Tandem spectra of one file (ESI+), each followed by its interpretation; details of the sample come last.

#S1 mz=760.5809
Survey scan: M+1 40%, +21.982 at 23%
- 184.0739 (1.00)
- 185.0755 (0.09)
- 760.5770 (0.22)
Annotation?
[M+H]+ of PC 34:1, C42H82NO8P (rule-based lipid annotation). Eluted at 289 s. Energy setting: 20.
Peak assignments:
- 184.0739 = C5H15NO4P+

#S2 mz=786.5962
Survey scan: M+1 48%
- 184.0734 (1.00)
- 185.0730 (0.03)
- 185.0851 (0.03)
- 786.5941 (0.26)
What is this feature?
Ion formula C44H85NO8P+; adduct and structure open. Class: Glycerophospholipids. Eluted at 291 s. Energy setting: 20.
Peak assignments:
- 184.0734 = C5H15NO4P+

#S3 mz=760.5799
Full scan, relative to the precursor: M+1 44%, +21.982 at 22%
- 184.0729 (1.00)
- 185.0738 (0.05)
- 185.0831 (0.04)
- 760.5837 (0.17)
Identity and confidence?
Level 3: PC 34:1 | C42H82NO8P | [M+H]+. Eluted at 291 s. Energy setting: 20.
Peak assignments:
- 184.0729 = C5H15NO4P+
- 760.5837 = C42H83NO8P+ precursor

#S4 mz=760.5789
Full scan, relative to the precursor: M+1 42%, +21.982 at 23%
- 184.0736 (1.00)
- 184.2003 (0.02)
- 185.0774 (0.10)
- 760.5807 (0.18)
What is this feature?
Likely formula C42H82NO8P ([M+H]+, ion C42H83NO8P+). Class: Glycerophospholipids. Eluted at 293 s. Energy setting: 20.
Peak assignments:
- 184.0736 = C5H15NO4P+
- 760.5807 = C42H83NO8P+ precursor

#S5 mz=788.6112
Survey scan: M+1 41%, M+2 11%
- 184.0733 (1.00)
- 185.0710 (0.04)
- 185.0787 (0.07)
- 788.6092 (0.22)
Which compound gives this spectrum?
PC 36:1, C44H86NO8P, [M+H]+; phosphatidylcholine by its class-specific fragments. Eluted at 294 s. Energy setting: 20.
Peak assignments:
- 184.0733 = C5H15NO4P+

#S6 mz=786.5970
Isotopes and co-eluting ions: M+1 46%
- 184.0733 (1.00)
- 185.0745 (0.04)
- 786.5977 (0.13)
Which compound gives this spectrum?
Ion formula C44H85NO8P+; adduct and structure open. Class: Glycerophospholipids. Eluted at 295 s. Energy setting: 20.
Peak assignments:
- 184.0733 = C5H15NO4P+
- 786.5977 = C44H85NO8P+ precursor

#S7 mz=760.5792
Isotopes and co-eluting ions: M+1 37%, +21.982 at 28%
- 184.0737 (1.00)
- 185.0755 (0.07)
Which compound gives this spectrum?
Likely formula C42H82NO8P ([M+H]+, ion C42H83NO8P+). Class: Glycerophospholipids. Eluted at 296 s. Energy setting: 20.
Peak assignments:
- 184.0737 = C5H15NO4P+

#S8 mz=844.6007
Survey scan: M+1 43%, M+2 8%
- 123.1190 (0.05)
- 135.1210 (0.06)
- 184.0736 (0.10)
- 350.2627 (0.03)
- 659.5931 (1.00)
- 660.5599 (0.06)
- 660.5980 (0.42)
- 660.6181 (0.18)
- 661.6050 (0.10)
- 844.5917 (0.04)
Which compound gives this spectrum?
[M+H]+ of PS 40:2, C46H86NO10P (rule-based lipid annotation). Eluted at 297 s. Energy setting: 20.
Peak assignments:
- 123.1190 = C9H15+
- 660.5599 = C41H74NO5+

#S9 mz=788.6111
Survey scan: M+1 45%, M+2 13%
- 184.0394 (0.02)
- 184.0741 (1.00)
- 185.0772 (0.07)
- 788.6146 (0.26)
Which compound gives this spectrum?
Level 3: PC 36:1 | C44H86NO8P | [M+H]+. Sum composition; the individual chains are not resolved. Eluted at 297 s. Energy setting: 20.
Peak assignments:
- 184.0741 = C5H15NO4P+
- 788.6146 = C44H87NO8P+ precursor

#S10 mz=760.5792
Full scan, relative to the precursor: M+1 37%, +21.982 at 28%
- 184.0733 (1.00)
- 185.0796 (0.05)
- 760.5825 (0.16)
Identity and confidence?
PC 34:1, C42H82NO8P, [M+H]+; phosphatidylcholine by its class-specific fragments. Eluted at 297 s. Energy setting: 20.
Peak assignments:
- 184.0733 = C5H15NO4P+
- 760.5825 = C42H83NO8P+ precursor

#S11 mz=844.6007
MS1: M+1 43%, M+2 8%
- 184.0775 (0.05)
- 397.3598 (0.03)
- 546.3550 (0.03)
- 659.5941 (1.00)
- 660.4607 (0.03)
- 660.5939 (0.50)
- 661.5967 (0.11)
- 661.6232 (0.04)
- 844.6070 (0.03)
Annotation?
phosphatidylserine; PS 40:2; C46H86NO10P; [M+H]+. Eluted at 298 s. Energy setting: 20.
Peak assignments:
- 184.0775 = C12H10NO+
- 844.6070 = C46H87NO10P+ precursor

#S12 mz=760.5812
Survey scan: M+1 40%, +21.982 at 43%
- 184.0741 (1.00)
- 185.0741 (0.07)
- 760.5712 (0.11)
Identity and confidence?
Lipid: PC 34:1 (C42H82NO8P, [M+H]+). Eluted at 298 s. Energy setting: 20.
Peak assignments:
- 184.0741 = C5H15NO4P+

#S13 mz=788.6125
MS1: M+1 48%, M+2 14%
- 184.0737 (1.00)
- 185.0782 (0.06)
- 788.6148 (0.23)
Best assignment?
PC 36:1, C44H86NO8P, [M+H]+; phosphatidylcholine by its class-specific fragments. Eluted at 299 s. Energy setting: 20.
Peak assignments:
- 184.0737 = C5H15NO4P+
- 788.6148 = C44H87NO8P+ precursor

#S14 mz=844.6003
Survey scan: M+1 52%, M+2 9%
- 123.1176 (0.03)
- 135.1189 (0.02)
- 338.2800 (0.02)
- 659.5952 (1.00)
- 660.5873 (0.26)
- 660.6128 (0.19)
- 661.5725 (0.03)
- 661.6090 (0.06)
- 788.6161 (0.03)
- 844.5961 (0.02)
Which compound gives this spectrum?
phosphatidylserine; PS 40:2; C46H86NO10P; [M+H]+. Eluted at 299 s. Energy setting: 20.

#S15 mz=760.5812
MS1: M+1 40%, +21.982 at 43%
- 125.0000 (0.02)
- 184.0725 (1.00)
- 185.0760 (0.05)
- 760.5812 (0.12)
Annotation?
Lipid: PC 34:1 (C42H82NO8P, [M+H]+). Eluted at 299 s. Energy setting: 20.

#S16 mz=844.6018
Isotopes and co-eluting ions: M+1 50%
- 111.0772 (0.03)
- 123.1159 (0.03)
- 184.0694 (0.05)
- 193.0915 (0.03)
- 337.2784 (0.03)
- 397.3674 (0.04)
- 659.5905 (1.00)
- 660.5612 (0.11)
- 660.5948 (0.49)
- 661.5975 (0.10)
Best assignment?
[M+H]+ of PS 40:2, C46H86NO10P. Eluted at 300 s. Energy setting: 20.

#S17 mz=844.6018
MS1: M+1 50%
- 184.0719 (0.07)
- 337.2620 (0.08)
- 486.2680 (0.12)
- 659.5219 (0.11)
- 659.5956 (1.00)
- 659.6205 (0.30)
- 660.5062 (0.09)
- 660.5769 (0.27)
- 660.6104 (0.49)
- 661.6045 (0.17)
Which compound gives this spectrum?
phosphatidylserine; PS 40:2; C46H86NO10P; [M+H]+. Eluted at 301 s. Energy setting: 20.
Peak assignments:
- 337.2620 = C17H37O6+
- 659.5219 = C41H71O6+
- 659.6205 = C40H83O6+
- 660.6104 = C39H83NO4P+

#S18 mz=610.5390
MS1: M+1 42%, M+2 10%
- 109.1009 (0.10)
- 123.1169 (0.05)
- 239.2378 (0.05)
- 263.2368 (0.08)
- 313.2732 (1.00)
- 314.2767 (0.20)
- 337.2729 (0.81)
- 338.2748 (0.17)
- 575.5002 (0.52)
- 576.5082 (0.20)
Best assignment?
Lipid: DG 16:0_18:2 (C37H68O5, [M+NH4]+). Eluted at 303 s. Energy setting: 20.
Peak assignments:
- 109.1009 = C8H13+
- 123.1169 = C9H15+
- 239.2378 = C16H31O+
- 263.2368 = C18H31O+
- 313.2732 = C19H37O3+
- 337.2729 = C21H37O3+

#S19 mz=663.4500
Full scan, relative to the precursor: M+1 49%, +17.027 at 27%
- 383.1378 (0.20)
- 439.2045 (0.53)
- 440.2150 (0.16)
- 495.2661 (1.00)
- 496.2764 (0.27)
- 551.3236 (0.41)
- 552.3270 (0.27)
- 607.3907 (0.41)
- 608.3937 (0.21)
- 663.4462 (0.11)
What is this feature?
Neutral formula C42H63O4P ([M+H]+); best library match Tris(2,4-di-tert-butylphenyl)phosphate, SMILES CC(C)(C)c1ccc(OP(=O)(Oc2ccc(C(C)(C)C)cc2C(C)(C)C)Oc2ccc(C(C)(C)C)cc2C(C)(C)C)c(C(C)(C)C)c1. Compound class: Organic phosphoric acids and derivatives. Eluted at 304 s. Energy setting: 20.
Peak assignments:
- 439.2045 = C26H32O4P+
- 495.2661 = C30H40O4P+
- 607.3907 = C38H56O4P+ (loss of C4H8)

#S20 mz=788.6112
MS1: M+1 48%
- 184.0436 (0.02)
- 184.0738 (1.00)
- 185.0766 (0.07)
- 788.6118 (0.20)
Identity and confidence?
[M+H]+ of PC 36:1, C44H86NO8P (rule-based lipid annotation). Eluted at 305 s. Energy setting: 20.
Peak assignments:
- 184.0738 = C5H15NO4P+

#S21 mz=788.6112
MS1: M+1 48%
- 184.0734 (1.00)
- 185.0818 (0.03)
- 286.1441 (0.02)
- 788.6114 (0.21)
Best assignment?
Lipid: PC 36:1 (C44H86NO8P, [M+H]+). Eluted at 306 s. Energy setting: 20.
Peak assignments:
- 184.0734 = C5H15NO4P+
- 788.6114 = C44H87NO8P+ precursor

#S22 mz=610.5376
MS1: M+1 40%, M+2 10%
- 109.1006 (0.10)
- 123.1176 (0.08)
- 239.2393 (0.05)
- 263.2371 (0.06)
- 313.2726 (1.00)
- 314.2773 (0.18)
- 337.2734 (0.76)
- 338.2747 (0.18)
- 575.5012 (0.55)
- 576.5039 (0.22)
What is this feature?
Ion formula C37H72NO5+; adduct and structure open. Class: Glycerolipids. Eluted at 306 s. Energy setting: 20.
Peak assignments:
- 109.1006 = C8H13+
- 123.1176 = C9H15+
- 239.2393 = C16H31O+
- 263.2371 = C18H31O+
- 313.2726 = C19H37O3+
- 337.2734 = C21H37O3+
- 575.5012 = C37H67O4+ (loss of H2O + NH3)

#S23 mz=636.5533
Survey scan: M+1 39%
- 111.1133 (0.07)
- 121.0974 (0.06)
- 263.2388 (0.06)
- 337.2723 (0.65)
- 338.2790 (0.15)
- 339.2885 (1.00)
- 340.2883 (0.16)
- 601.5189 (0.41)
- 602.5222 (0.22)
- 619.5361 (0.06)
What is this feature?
Ion formula C39H74NO5+; adduct and structure open. Class: Glycerolipids. Eluted at 306 s. Energy setting: 20.
Peak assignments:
- 263.2388 = C18H31O+
- 337.2723 = C21H37O3+
- 339.2885 = C21H39O3+
- 340.2883 = C20H38NO3+
- 601.5189 = C39H69O4+ (loss of H2O + NH3)
- 602.5222 = C38H68NO4+ (loss of CH6O)
- 619.5361 = C39H71O5+ (loss of NH3)

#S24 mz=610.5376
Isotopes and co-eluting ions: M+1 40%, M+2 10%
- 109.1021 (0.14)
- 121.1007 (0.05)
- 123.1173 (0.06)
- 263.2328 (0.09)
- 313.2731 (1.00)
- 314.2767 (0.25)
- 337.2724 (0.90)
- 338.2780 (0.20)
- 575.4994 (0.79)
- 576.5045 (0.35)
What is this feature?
Ion formula C37H72NO5+; adduct and structure open. Class: Glycerolipids. Eluted at 307 s. Energy setting: 20.
Peak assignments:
- 109.1021 = C8H13+
- 121.1007 = C9H13+
- 123.1173 = C9H15+
- 313.2731 = C19H37O3+
- 337.2724 = C21H37O3+

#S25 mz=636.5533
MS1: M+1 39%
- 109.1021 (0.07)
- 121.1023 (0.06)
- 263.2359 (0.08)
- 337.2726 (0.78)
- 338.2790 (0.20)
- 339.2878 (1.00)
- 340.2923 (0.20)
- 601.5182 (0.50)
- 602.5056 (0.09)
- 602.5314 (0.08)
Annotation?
DG 18:1_18:2, C39H70O5, [M+NH4]+; diacylglycerol by its class-specific fragments. Eluted at 307 s. Energy setting: 20.
Peak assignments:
- 109.1021 = C8H13+
- 121.1023 = C9H13+
- 263.2359 = C18H31O+
- 337.2726 = C21H37O3+
- 601.5182 = C39H69O4+ (loss of H2O + NH3)

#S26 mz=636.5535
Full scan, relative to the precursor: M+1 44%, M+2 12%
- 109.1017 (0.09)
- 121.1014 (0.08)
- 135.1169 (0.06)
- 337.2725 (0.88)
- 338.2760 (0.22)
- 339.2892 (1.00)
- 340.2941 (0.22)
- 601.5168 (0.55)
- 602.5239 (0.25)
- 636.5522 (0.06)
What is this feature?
Lipid: DG 18:1_18:2 (C39H70O5, [M+NH4]+). Eluted at 308 s. Energy setting: 20.
Peak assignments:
- 109.1017 = C8H13+
- 121.1014 = C9H13+
- 135.1169 = C10H15+
- 337.2725 = C21H37O3+
- 339.2892 = C21H39O3+
- 601.5168 = C39H69O4+ (loss of H2O + NH3)
- 636.5522 = C39H74NO5+ precursor

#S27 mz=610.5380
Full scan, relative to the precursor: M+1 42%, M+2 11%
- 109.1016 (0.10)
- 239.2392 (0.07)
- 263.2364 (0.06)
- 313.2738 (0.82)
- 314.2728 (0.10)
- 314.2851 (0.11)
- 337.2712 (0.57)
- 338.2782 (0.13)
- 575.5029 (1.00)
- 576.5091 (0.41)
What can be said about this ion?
Head-group and chain ions give diacylglycerol: DG 16:0_18:2, C37H68O5, [M+NH4]+. Eluted at 308 s. Energy setting: 20.
Peak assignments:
- 109.1016 = C8H13+
- 239.2392 = C16H31O+
- 263.2364 = C18H31O+
- 313.2738 = C19H37O3+
- 314.2728 = C18H36NO3+
- 314.2851 = C22H36N+
- 575.5029 = C37H67O4+ (loss of H2O + NH3)

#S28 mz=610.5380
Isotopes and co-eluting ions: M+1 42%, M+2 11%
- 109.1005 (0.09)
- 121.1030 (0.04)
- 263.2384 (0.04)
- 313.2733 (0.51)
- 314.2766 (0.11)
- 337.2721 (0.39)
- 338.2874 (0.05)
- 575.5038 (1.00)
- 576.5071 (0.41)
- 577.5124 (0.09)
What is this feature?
Ion formula C37H72NO5+; adduct and structure open. Class: Glycerolipids. Eluted at 309 s. Energy setting: 20.
Peak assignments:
- 109.1005 = C8H13+
- 313.2733 = C19H37O3+
- 575.5038 = C37H67O4+ (loss of H2O + NH3)

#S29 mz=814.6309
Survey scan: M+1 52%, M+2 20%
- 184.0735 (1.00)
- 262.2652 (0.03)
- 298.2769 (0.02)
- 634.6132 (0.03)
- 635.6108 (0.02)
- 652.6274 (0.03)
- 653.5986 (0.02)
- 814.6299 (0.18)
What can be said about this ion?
phosphatidylcholine; PC 38:2; C46H88NO8P; [M+H]+. Only the total of carbons and double bonds is known. Eluted at 310 s. Energy setting: 20.
Peak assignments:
- 184.0735 = C5H15NO4P+
- 814.6299 = C46H89NO8P+ precursor

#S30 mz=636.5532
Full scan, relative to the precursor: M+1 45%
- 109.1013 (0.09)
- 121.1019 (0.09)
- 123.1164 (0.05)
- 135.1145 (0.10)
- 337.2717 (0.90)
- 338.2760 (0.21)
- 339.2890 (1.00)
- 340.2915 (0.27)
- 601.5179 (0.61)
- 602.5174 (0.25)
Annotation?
Ion formula C39H74NO5+; adduct and structure open. Class: Glycerolipids. Eluted at 310 s. Energy setting: 20.
Peak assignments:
- 109.1013 = C8H13+
- 121.1019 = C9H13+
- 123.1164 = C9H15+
- 339.2890 = C21H39O3+
- 601.5179 = C39H69O4+ (loss of H2O + NH3)
- 602.5174 = C38H68NO4+ (loss of CH6O)

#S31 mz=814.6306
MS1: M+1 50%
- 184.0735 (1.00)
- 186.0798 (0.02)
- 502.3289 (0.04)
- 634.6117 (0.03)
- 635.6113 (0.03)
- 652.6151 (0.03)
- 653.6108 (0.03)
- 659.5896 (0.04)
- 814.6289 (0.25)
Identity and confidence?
Level 3: PC 38:2 | C46H88NO8P | [M+H]+. Eluted at 311 s. Energy setting: 20.
Peak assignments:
- 184.0735 = C5H15NO4P+
- 814.6289 = C46H89NO8P+ precursor

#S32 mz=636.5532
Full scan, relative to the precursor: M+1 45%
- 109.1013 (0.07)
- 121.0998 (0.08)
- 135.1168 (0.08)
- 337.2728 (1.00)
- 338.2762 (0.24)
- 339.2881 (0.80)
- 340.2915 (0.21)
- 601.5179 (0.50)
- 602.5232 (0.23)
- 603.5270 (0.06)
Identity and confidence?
[M+NH4]+ of DG 18:1_18:2, C39H70O5 (rule-based lipid annotation). Double-bond positions are not determined. Eluted at 311 s. Energy setting: 20.
Peak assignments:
- 109.1013 = C8H13+
- 135.1168 = C10H15+
- 337.2728 = C21H37O3+
- 339.2881 = C21H39O3+
- 601.5179 = C39H69O4+ (loss of H2O + NH3)

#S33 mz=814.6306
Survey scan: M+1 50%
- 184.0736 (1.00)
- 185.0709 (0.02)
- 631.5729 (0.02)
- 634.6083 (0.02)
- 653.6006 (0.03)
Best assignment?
Fragments are those of a phosphatidylcholine. Mass fits PC 38:2, C46H88NO8P, as [M+H]+. Sum composition; the individual chains are not resolved. Eluted at 312 s. Energy setting: 20.
Peak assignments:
- 184.0736 = C5H15NO4P+

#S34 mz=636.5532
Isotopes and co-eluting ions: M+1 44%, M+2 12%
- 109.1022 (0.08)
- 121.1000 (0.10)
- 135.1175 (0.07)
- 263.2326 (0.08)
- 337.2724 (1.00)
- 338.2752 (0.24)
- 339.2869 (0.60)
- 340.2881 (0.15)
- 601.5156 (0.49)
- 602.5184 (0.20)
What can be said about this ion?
DG 18:1_18:2, C39H70O5, [M+NH4]+; diacylglycerol by its class-specific fragments. Eluted at 312 s. Energy setting: 20.
Peak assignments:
- 109.1022 = C8H13+
- 135.1175 = C10H15+
- 337.2724 = C21H37O3+

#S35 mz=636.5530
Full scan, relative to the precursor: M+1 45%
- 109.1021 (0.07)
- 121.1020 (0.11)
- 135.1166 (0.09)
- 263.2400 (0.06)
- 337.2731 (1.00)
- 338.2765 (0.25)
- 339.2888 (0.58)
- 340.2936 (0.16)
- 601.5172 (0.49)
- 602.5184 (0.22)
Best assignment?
Ion formula C39H74NO5+; adduct and structure open. Class: Glycerolipids. Eluted at 314 s. Energy setting: 20.
Peak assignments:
- 109.1021 = C8H13+
- 121.1020 = C9H13+
- 135.1166 = C10H15+
- 263.2400 = C18H31O+
- 337.2731 = C21H37O3+
- 339.2888 = C21H39O3+
- 601.5172 = C39H69O4+ (loss of H2O + NH3)

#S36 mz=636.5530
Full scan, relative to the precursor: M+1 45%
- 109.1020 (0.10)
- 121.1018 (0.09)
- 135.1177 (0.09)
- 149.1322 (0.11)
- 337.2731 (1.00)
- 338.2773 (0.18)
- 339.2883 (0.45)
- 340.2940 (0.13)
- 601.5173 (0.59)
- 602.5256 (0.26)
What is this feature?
DG 18:1_18:2, C39H70O5, [M+NH4]+; diacylglycerol by its class-specific fragments. Eluted at 315 s. Energy setting: 20.
Peak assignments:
- 109.1020 = C8H13+
- 121.1018 = C9H13+
- 135.1177 = C10H15+
- 149.1322 = C11H17+
- 337.2731 = C21H37O3+
- 339.2883 = C21H39O3+
- 601.5173 = C39H69O4+ (loss of H2O + NH3)

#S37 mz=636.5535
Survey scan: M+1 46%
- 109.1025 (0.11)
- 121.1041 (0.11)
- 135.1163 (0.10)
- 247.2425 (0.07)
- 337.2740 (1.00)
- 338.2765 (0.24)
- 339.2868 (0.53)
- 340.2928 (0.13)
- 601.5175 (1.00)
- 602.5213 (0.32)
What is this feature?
Likely formula C39H70O5 ([M+NH4]+, ion C39H74NO5+). Class: Glycerolipids. Eluted at 317 s. Energy setting: 20.
Peak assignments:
- 109.1025 = C8H13+
- 135.1163 = C10H15+
- 247.2425 = C18H31+
- 337.2740 = C21H37O3+
- 601.5175 = C39H69O4+ (loss of H2O + NH3)

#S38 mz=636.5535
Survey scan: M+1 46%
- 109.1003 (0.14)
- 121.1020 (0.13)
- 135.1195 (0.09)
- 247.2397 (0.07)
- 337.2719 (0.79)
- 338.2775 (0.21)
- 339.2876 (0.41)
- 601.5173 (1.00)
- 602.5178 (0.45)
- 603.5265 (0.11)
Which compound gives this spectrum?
Ion formula C39H74NO5+; adduct and structure open. Class: Glycerolipids. Eluted at 318 s. Energy setting: 20.
Peak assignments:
- 109.1003 = C8H13+
- 121.1020 = C9H13+
- 601.5173 = C39H69O4+ (loss of H2O + NH3)

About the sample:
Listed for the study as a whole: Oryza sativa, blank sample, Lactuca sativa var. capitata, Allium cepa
Acquired on: Waters Xevo G2 Q-Tof
This injection: tissue: flower bud, flower; organism: Glehnia littoralis
Project: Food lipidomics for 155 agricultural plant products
